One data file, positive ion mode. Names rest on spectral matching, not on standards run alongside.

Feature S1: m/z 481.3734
57.0704 25 C4H9+
71.0859 21 C5H11+
73.0651 6 C4H9O+
85.1014 20 C6H13+
87.0442 4 C4H7O2+
89.0598 100 C4H9O2+
97.1013 3
99.1169 3
117.0911 3
133.0861 41
177.1123 8
447.3471 2
Assignment: Ion formula C25H53O8+; adduct and structure open. Class: Organooxygen compounds. Retention time: 6.7 min.

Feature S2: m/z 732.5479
57.0704 24 C4H9+
69.0703 3
71.0859 22 C5H11+
73.0287 2
73.0651 9 C4H9O+
83.0858 2
85.1013 16 C6H13+
87.0442 14 C4H7O2+
89.0598 100 C4H9O2+
90.0630 2
97.1013 4
99.1168 3
107.0704 2
111.1169 2
117.0911 8 C6H13O2+
131.0704 3
133.0860 44
177.1123 11
257.2477 2
447.3471 4
Assignment: C36H78NO13+; most likely C36H74O13 as [M+NH4]+. No structure assigned. Class: Organooxygen compounds. Retention time: 7.0 min.
Chance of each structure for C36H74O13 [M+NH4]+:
CCCCCCCCCCCCOCCOCCOCCOCCOCCOCCOCCOCCOCCOCCOCCOCCO 46%
none of these 54%

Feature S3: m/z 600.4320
55.0548 3
57.0704 26 C4H9+
59.0495 2
71.0859 32 C5H11+
73.0287 53 C3H5O2+
73.0651 9 C4H9O+
83.0858 3
85.1014 27 C6H13+
87.0442 12 C4H7O2+
89.0598 100 C4H9O2+
90.0632 2
99.1170 4
103.0391 5 C4H7O3+
107.0705 3
117.0548 3
117.0912 8 C6H13O2+
131.0707 3
133.0860 39
141.1640 2
177.1124 15
195.1230 3
227.2010 9 C14H27O2+
228.2041 6
229.2182 5
273.2424 3
285.2065 2
286.2095 3
447.3464 4
Assignment: C29H62NO11+; most likely C29H58O11 as [M+NH4]+. No structure assigned. Retention time: 6.9 min.
Chance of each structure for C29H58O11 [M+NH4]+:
CCCCCCCCCCOCCOCCOCCOCCOCCOCCOCCOCCOCCC(=O)O 30%
CCCCCCCCCCOCCOCCOCCOCCOCCOCCOCCOCCOCC(=O)OC 7%
none of these 63%

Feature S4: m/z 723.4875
73.0286 3
73.0652 3
87.0442 20 C4H7O2+
89.0598 100 C4H9O2+
90.0632 3
131.0700 4
133.0861 46
177.1127 8
723.4878 95 C35H72NaO13+ precursor
Assignment: C35H72NaO13+; most likely C35H72O13 as [M+Na]+. No structure assigned. Class: Organooxygen compounds. Another ion of the same compound would help confirm this. Retention time: 6.6 min.

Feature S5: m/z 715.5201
57.0704 25 C4H9+
59.0497 2
69.0703 2
71.0859 23 C5H11+
73.0287 3
73.0651 10 C4H9O+
83.0858 2
85.1013 17 C6H13+
87.0442 15 C4H7O2+
89.0598 100 C4H9O2+
90.0629 3
97.1012 3
99.1169 2
107.0702 3
117.0911 8 C6H13O2+
131.0704 3
133.0861 40
177.1125 10
227.2003 4
309.2792 3
326.2772 3
447.3475 5
Assignment: C36H75O13+; most likely C36H74O13 as [M+H]+. No structure assigned. Class: Organooxygen compounds. Retention time: 7.0 min.
Chance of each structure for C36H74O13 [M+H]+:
CCCCCCCCCCCCOCCOCCOCCOCCOCCOCCOCCOCCOCCOCCOCCOCCO 49%
none of these 51%

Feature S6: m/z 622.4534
57.0704 4 C4H9+
67.0547 5 C5H7+
69.0703 6 C5H9+
71.0858 4
73.0287 5 C3H5O2+
79.0545 2
81.0701 6 C6H9+
83.0857 3
85.1015 2
87.0442 10 C4H7O2+
89.0598 32 C4H9O2+
93.0700 4 C7H9+
95.0856 6 C7H11+
99.0441 5 C5H7O2+
107.0858 3
109.1014 4
121.1011 4
133.0860 18
135.1169 3
153.1276 7 C10H17O+
177.1128 5
197.1530 2
227.2014 2
297.2432 3
323.2583 100 C20H35O3+
324.2616 10
Assignment: C32H64NO10+; most likely C32H60O10 as [M+NH4]+. No structure assigned. Class: Fatty Acyls. Retention time: 6.9 min.

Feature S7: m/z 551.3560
57.0704 14 C4H9+
67.0546 6 C5H7+
71.0858 9 C5H11+
73.0288 19 C3H5O2+
73.0651 5 C4H9O+
81.0701 10 C6H9+
83.0859 5 C6H11+
85.1013 7 C6H13+
87.0443 14 C4H7O2+
89.0598 51
93.0701 6 C7H9+
95.0856 10 C7H11+
99.0441 5 C5H7O2+
102.0675 6
109.1014 6 C8H13+
117.0910 4 C6H13O2+
121.1014 7 C9H13+
133.0862 22
133.1013 5
135.1170 5 C10H15+
177.1128 7
227.2012 13 C14H27O2+
297.2426 6 C18H33O3+
371.2562 10 C22H36NaO3+
431.2776 15
447.3464 4
491.2975 16 C26H44NaO7+ (C3H8O lost)
551.3600 100 C29H52NaO8+ precursor
Assignment: C29H52NaO8+; most likely C29H52O8 as [M+Na]+. No structure assigned. Class: Phenol ethers. Another ion of the same compound would help confirm this. Retention time: 6.9 min.

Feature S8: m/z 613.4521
57.0704 24 C4H9+
71.0859 20 C5H11+
73.0651 8 C4H9O+
85.1014 20 C6H13+
87.0442 9 C4H7O2+
89.0598 100 C4H9O2+
90.0631 2
97.1014 2
99.1169 3
117.0911 6 C6H13O2+
133.0861 41
177.1124 7
227.2008 7 C14H27O2+
447.3462 2
Assignment: Ion formula C31H65O11+; adduct and structure open. Class: Organooxygen compounds. Retention time: 6.7 min.

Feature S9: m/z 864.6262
57.0704 23 C4H9+
69.0702 3
71.0859 22 C5H11+
73.0287 3
73.0652 12 C4H9O+
81.0701 2
83.0856 2
85.1014 15 C6H13+
87.0442 20 C4H7O2+
89.0599 100 C4H9O2+
91.0543 2
95.0856 3
97.1014 3
99.1170 2
105.0700 2
107.0703 3
117.0911 12 C6H13O2+
131.0706 4
133.0861 42
177.1125 12
257.2483 2
447.3495 4 C28H47O4+
Assignment: C42H90NO16+; most likely C42H86O16 as [M+NH4]+. No structure assigned. Class: Organooxygen compounds. Retention time: 6.9 min.
Chance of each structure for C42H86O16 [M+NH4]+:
CCCCCCCCCCCCOCCOCCOCCOCCOCCOCCOCCOCCOCCOCCOCCOCCOCCOCCOCCO 30%
none of these 70%

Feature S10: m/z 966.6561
57.0704 2
87.0442 6 C4H7O2+
89.0598 27 C4H9O2+
133.0861 13
177.1124 3
227.2009 100 C14H27O2+
228.2042 6
Assignment: C46H96NO19+; most likely C46H92O19 as [M+NH4]+. No structure assigned. Retention time: 6.6 min.
Chance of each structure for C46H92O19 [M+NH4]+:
CCCCCCCCCCCC(=O)OCCOCCOCCOCCOCCOCCOCCOCCOCCOCCOCCOCCOCCOCCOCCOCCOCCO (in silico) 19%
none of these 81%

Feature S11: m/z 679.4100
73.0651 3
87.0442 20 C4H7O2+
89.0599 100 C4H9O2+
117.0913 2
131.0704 3
133.0861 49
177.1125 9
Assignment: Ion formula C30H63O16+; adduct and structure open. Class: Organooxygen compounds. Retention time: 6.6 min.

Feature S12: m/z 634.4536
57.0704 13 C4H9+
71.0859 27 C5H11+
73.0288 10
73.0651 4
81.0701 7
85.1014 17 C6H13+
87.0442 30 C4H7O2+
89.0598 100 C4H9O2+
93.0700 5 C7H9+
95.0855 7
105.0699 4
107.0857 5
119.0857 6 C9H11+
121.0649 13 C8H9O+
121.1012 5
131.0704 5 C6H11O3+
133.0861 54
135.1169 5
147.0806 7 C10H11O+
147.1172 5
159.1170 5
165.0912 7 C10H13O2+
177.1124 14
247.2058 12 C17H27O+
257.2267 8
291.2319 16 C19H31O2+
317.2477 4
447.3468 4
Assignment: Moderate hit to Nonoxynol-9, CCCCCCCCCc1ccc(OCCOCCOCCOCCOCCOCCOCCOCCOCCO)cc1; C33H60O10 as [M+NH4]+. The formula is firmer than the structure. Compound class: Benzenoids / Phenol ethers. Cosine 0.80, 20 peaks. Retention time: 6.9 min.

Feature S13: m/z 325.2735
55.0547 4 C4H7+
57.0704 11 C4H9+
67.0546 6 C5H7+
69.0702 8 C5H9+
71.0497 3 C4H7O+
71.0859 11 C5H11+
81.0701 13 C6H9+
83.0858 9 C6H11+
85.0649 3 C5H9O+
85.1013 5 C6H13+
87.0443 4 C4H7O2+
91.0538 1 C7H7+
93.0700 1 C7H9+
95.0856 12 C7H11+
97.1013 7 C7H13+
99.0805 4 C6H11O+
107.0856 1 C8H11+
109.1014 7 C8H13+
111.1168 2 C8H15+
113.0961 2 C7H13O+
119.0857 1 C9H11+
121.1012 2 C9H13+
123.1171 5 C9H15+
127.1121 2 C8H15O+
135.1171 3 C10H15+
155.1429 2 C10H19O+
241.2162 2 C15H29O2+ (C5H8O lost)
325.2738 100 C20H37O3+ precursor
Assignment: Ion formula C20H37O3+; adduct and structure open. Retention time: 7.1 min.

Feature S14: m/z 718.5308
57.0704 22 C4H9+
71.0859 18 C5H11+
73.0651 7 C4H9O+
85.1014 18 C6H13+
87.0442 11 C4H7O2+
89.0598 100 C4H9O2+
97.1013 3
99.1169 4
117.0911 7 C6H13O2+
131.0704 3
133.0860 48
155.1795 2
177.1123 12
Assignment: C35H76NO13+; most likely C35H72O13 as [M+NH4]+. No structure assigned. Class: Organooxygen compounds. Retention time: 6.6 min.
Chance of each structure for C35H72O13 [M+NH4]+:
CCCCCCCCCCCOCCOCCOCCOCCOCCOCCOCCOCCOCCOCCOCCOCCO 48%
none of these 52%

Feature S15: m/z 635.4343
73.0651 2
87.0442 16 C4H7O2+
89.0599 95 C4H9O2+
90.0631 3
131.0703 3
133.0861 45
134.0893 2
177.1124 9
635.4353 100 C31H64NaO11+ precursor
Assignment: C31H64NaO11+; most likely C31H64O11 as [M+Na]+. No structure assigned. Class: Organooxygen compounds. Another ion of the same compound would help confirm this. Retention time: 6.7 min.

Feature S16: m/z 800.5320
55.0548 3
57.0703 3
67.0547 3
69.0702 2
71.0859 3
73.0286 4
81.0701 5 C6H9+
83.0858 3
87.0441 7 C4H7O2+
89.0598 22 C4H9O2+
93.0700 2
95.0857 4 C7H11+
97.1013 4
99.0440 2
109.1013 3
133.0861 14
177.1124 4
197.1165 2
199.1694 100 C12H23O2+
200.1729 5
215.1281 44 C11H19O4+
216.1312 2
227.2007 2
259.1546 4 C13H23O5+
303.1801 2
323.2580 5 C20H35O3+
324.2616 5
325.2737 19 C20H37O3+
Assignment: C39H78NO15+; most likely C39H74O15 as [M+NH4]+. No structure assigned. Class: Fatty Acyls. Retention time: 6.9 min.
Chance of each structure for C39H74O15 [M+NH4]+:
CCCCCCCCCC(=O)OCCOCCOCCOCCOCCOCCOCCOCCOCCOCCOC(=O)CCCCCCCC(=O)O (in silico) 10%
none of these 90%

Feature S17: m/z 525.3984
57.0704 25 C4H9+
71.0859 20 C5H11+
73.0651 6 C4H9O+
85.1013 18 C6H13+
87.0442 5 C4H7O2+
89.0598 100 C4H9O2+
97.1013 2
99.1169 3
107.0704 2
117.0911 3
133.0860 38
177.1123 8
447.3477 2
Assignment: Ion formula C27H57O9+; adduct and structure open. Class: Organooxygen compounds. Retention time: 6.7 min.

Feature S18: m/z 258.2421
57.0704 16 C4H9+
58.0657 3
62.0605 14 C2H8NO+
71.0859 9 C5H11+
72.0447 15 C3H6NO+
85.1014 4 C6H13+
90.0552 2
212.2375 10 C14H30N+ (CH2O2 lost)
230.2482 100 C14H32NO+ (CO lost)
231.2514 6
240.2324 39 C15H30NO+ (H2O lost)
241.2355 2
258.2429 80 C15H32NO2+ precursor
Assignment: C15H32NO2+; most likely C15H31NO2 as [M+H]+. No structure assigned. Class: Carboxylic acids and derivatives. Retention time: 6.3 min.
Chance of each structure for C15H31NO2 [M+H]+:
CCCCCCCCCCCCN(C=O)CCO (in silico) 20%
none of these 80%

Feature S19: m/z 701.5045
57.0704 25 C4H9+
71.0859 20 C5H11+
73.0651 8 C4H9O+
85.1014 19 C6H13+
87.0442 13 C4H7O2+
89.0598 100 C4H9O2+
97.1014 3
99.1169 3
117.0911 8 C6H13O2+
131.0706 3
133.0861 41
177.1122 9
227.2009 8 C14H27O2+
447.3480 3
Assignment: Ion formula C35H73O13+; adduct and structure open. Class: Organooxygen compounds. Retention time: 6.6 min.

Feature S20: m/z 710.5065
57.0705 4
67.0546 5 C5H7+
69.0703 3
71.0860 5 C5H11+
73.0287 4
81.0701 6 C6H9+
83.0858 2
87.0443 6 C4H7O2+
89.0599 37 C4H9O2+
93.0700 4
95.0857 6 C7H11+
99.0441 3
107.0859 2
109.1014 3
121.1014 3
133.0861 21
135.1174 2
141.1274 3
153.1277 3
177.1125 5
183.1382 3
261.2213 3
323.2584 100 C20H35O3+
324.2616 10
Assignment: Ion formula C34H73NNaO12+; adduct and structure open. Another ion of the same compound would help confirm this. Retention time: 6.8 min.

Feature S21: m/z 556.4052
55.0548 3
57.0704 29 C4H9+
69.0702 2
71.0859 33 C5H11+
73.0288 79 C3H5O2+
73.0651 10 C4H9O+
81.0701 3
83.0857 5 C6H11+
85.1014 35 C6H13+
87.0442 8 C4H7O2+
89.0598 100 C4H9O2+
95.0856 3
97.1014 2
99.1169 5 C7H15+
107.0704 4
117.0547 3
117.0911 9 C6H13O2+
133.0861 41
141.1637 3
161.1174 2
177.1125 12
185.1902 3
205.1074 3
227.2011 3
228.2047 2
229.2172 6 C14H29O2+
273.2427 4
447.3475 5
Assignment: C27H58NO10+; most likely C27H54O10 as [M+NH4]+. No structure assigned. Retention time: 6.9 min.

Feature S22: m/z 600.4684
57.0704 23 C4H9+
69.0702 2 C5H9+
71.0858 22 C5H11+
73.0651 7 C4H9O+
85.1013 17 C6H13+
87.0442 7 C4H7O2+
89.0598 100 C4H9O2+
97.1012 4 C7H13+
99.1169 3 C7H15+
107.0703 2 C4H11O3+
117.0911 6 C6H13O2+
133.0860 47
177.1123 13
257.2473 3 C16H33O2+
447.3470 3
Assignment: Putatively Polidocanol (C30H62O10, [M+NH4]+): CCCCCCCCCCCCOCCOCCOCCOCCOCCOCCOCCOCCOCCO The spectrum does not place double bonds or branches. Compound class: Organic oxygen compounds / Organooxygen compounds. Retention time: 7.0 min.

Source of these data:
Mass spectrometer: Q Exactive
Run type: blank
Method: C18 RP-UHPLC Q Exactive positive
Data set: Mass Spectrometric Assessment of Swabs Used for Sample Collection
Tags: Swab, metabolomics, GNPS, feces
